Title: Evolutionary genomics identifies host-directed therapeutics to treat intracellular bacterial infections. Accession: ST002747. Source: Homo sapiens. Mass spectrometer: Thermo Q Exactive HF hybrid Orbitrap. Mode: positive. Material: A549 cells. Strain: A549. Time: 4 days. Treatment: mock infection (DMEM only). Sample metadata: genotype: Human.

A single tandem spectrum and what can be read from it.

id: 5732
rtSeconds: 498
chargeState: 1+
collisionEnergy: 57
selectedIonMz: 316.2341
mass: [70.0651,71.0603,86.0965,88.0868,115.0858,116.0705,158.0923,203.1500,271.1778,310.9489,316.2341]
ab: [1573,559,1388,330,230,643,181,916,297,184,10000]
annotation: ["C4H8N+",null,"C5H12N+","C3H10N3+","C5H11N2O+","C5H10NO2+","C6H12N3O2+","C8H19N4O2+",null,null,"C14H30N5O3+ precursor"]
-> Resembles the [M+H]+ spectrum of isoleucylarginine (CCC(C)C(N)C(=O)NC(CCCN=C(N)N)C(=O)O, m/z 288.2030); the precursor differs by +C2H4. (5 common, 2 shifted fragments) Formula C14H29N5O3, [M+H]+. The link is tentative.
